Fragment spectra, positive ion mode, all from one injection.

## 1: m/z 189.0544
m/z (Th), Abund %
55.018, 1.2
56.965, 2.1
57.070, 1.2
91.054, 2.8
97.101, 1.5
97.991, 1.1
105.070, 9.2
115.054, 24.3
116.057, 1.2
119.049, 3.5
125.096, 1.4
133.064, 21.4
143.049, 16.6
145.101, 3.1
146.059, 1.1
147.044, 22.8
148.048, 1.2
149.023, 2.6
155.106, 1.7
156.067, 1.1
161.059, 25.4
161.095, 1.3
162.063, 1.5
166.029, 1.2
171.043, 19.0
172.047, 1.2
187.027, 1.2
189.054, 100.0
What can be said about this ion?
Ion formula C11H9O3+; adduct and structure open. RT = 4.0 min.
Assigned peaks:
- 55.018 C3H3O+
- 91.054 C7H7+ (loss of C4H2O3)
- 105.070 C8H9+ (loss of C3O3)
- 115.054 C9H7+ (loss of C2H2O3)
- 119.049 C8H7O+ (loss of C3H2O2)
- 133.064 C9H9O+ (loss of C2O2)
- 143.049 C10H7O+ (loss of CH2O2)
- 147.044 C9H7O2+ (loss of C2H2O)
- 149.023 C8H5O3+ (loss of C3H4)
- 161.059 C10H9O2+ (loss of CO)
- 171.043 C11H7O2+ (loss of H2O)
- 189.054 precursor

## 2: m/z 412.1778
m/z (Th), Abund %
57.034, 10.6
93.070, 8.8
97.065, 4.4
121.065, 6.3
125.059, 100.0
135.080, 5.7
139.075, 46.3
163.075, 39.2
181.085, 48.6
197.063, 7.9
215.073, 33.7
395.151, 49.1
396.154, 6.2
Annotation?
Ion C20H30NO6S+, likely [M+NH4]+ of C20H26O6S; structure open. RT = 3.7 min.
Assigned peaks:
- 57.034 C3H5O+
- 93.070 C7H9+
- 97.065 C6H9O+
- 121.065 C8H9O+
- 125.059 C7H9O2+
- 135.080 C9H11O+
- 139.075 C8H11O2+
- 163.075 C10H11O2+
- 181.085 C10H13O3+
- 197.063 C10H13O2S+
- 215.073 C10H15O3S+
- 395.151 C20H27O6S+ (loss of NH3)

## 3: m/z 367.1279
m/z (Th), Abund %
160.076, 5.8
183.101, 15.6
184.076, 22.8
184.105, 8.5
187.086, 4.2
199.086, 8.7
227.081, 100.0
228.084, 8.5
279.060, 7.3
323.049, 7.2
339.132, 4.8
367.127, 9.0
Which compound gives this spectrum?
Ion C20H19N2O5+, likely [M+H]+ of C20H18N2O5; structure open. RT = 3.6 min.
Assigned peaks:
- 160.076 C10H10NO+
- 184.076 C12H10NO+
- 187.086 C11H11N2O+
- 199.086 C12H11N2O+
- 227.081 C13H11N2O2+
- 339.132 C19H19N2O4+ (loss of CO)
- 367.127 precursor
Ranked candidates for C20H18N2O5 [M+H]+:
- COc1cc(C2Oc3ccc4[nH]cc5c4c3C2C(=O)NCC5)cc(O)c1O (in silico) 12%
- not listed 88%

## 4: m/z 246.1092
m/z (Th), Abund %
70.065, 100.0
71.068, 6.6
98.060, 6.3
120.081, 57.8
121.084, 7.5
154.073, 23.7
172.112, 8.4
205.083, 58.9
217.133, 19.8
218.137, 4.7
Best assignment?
Ion formula C12H17NNaO3+; adduct and structure open. This ion alone may not settle the call. RT = 3.0 min.
Assigned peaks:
- 70.065 C4H8N+
- 98.060 C5H8NO+
- 120.081 C8H10N+
- 172.112 C12H14N+ (loss of H3NaO3)
- 205.083 C10H14NaO3+ (loss of C2H3N)

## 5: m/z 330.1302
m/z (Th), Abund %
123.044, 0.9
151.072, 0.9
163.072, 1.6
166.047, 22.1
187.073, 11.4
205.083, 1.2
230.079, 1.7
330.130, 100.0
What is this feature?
Ion C16H21NNaO5+, likely [M+Na]+ of C16H21NO5; structure open. RT = 3.9 min.
Assigned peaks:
- 123.044 C7H7O2+
- 151.072 C7H12NaO2+
- 163.072 C8H12NaO2+
- 166.047 C6H9NNaO3+
- 187.073 C10H12NaO2+
- 205.083 C10H14NaO3+
- 230.079 C11H13NNaO3+
- 330.130 precursor

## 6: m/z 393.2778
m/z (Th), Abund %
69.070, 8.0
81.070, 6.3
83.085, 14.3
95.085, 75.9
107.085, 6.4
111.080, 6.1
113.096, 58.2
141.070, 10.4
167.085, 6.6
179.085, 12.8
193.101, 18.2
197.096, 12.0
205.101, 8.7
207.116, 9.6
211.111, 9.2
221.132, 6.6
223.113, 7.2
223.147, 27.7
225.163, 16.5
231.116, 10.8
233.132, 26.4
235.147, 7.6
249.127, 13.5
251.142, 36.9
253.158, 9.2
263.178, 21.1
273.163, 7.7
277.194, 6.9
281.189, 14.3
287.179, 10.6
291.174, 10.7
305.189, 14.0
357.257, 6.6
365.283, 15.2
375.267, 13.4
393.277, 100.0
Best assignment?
Precursor ion composition C27H37O2+; no structure assigned. RT = 4.2 min.
Assigned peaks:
- 69.070 C5H9+
- 81.070 C6H9+
- 83.085 C6H11+
- 95.085 C7H11+
- 107.085 C8H11+
- 111.080 C7H11O+
- 113.096 C7H13O+
- 141.070 C11H9+
- 167.085 C13H11+
- 179.085 C14H11+
- 193.101 C15H13+
- 197.096 C14H13O+
- 205.101 C16H13+
- 207.116 C16H15+
- 211.111 C15H15O+
- 221.132 C17H17+
- 223.147 C17H19+
- 225.163 C17H21+
- 233.132 C18H17+
- 235.147 C18H19+
- 249.127 C18H17O+
- 251.142 C18H19O+
- 253.158 C18H21O+
- 263.178 C20H23+
- 277.194 C21H25+
- 281.189 C20H25O+
- 291.174 C21H23O+
- 305.189 C22H25O+ (loss of C5H12O)
- 357.257 C27H33+ (loss of 2 H2O)
- 365.283 C26H37O+ (loss of CO)
- 375.267 C27H35O+ (loss of H2O)
- 393.277 precursor

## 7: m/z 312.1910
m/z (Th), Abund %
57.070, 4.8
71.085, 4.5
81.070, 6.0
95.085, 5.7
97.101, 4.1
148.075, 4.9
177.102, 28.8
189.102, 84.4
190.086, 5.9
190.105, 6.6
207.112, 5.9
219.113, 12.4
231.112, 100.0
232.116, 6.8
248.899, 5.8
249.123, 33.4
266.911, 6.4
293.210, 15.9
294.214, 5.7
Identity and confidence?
Ion C15H26N3O4+, likely [M+NH4]+ of C15H22N2O4; structure open. Likely class: Benzene and substituted derivatives. RT = 0.4 min.
Assigned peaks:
- 57.070 C4H9+
- 71.085 C5H11+
- 81.070 C6H9+
- 95.085 C7H11+
- 97.101 C7H13+
- 148.075 C9H10NO+
- 177.102 C10H13N2O+
- 207.112 C11H15N2O2+
- 219.113 C12H15N2O2+ (loss of C3H11NO2)
- 231.112 C13H15N2O2+ (loss of C2H11NO2)
- 249.123 C13H17N2O3+ (loss of C2H9NO)
Ranked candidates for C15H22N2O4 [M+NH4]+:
- CCOC(c1ccc(NC(C)=O)cc1)C(CO)NC(C)=O (in silico) 12%
- not listed 88%

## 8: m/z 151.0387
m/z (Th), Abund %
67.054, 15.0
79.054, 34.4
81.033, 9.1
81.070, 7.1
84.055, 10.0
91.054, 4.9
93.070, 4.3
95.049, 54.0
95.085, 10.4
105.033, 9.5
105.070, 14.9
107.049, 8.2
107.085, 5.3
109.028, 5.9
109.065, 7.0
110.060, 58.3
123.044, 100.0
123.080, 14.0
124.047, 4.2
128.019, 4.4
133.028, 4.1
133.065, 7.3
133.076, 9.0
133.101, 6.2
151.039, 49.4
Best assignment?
Ion formula C8H7O3+; adduct and structure open. RT = 0.8 min.
Assigned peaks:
- 67.054 C5H7+ (loss of C3O3)
- 79.054 C6H7+ (loss of C2O3)
- 81.033 C5H5O+ (loss of C3H2O2)
- 95.049 C6H7O+ (loss of C2O2)
- 105.033 C7H5O+ (loss of CH2O2)
- 107.049 C7H7O+ (loss of CO2)
- 109.028 C6H5O2+ (loss of C2H2O)
- 123.044 C7H7O2+ (loss of CO)
- 133.028 C8H5O2+ (loss of H2O)
- 151.039 precursor

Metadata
Organism or sample type: Alternaria
Instrument: Q Exactive
Run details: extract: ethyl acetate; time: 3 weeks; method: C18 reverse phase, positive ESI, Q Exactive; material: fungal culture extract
Title: Chemical and Genetic Fungal Diversity
Accession: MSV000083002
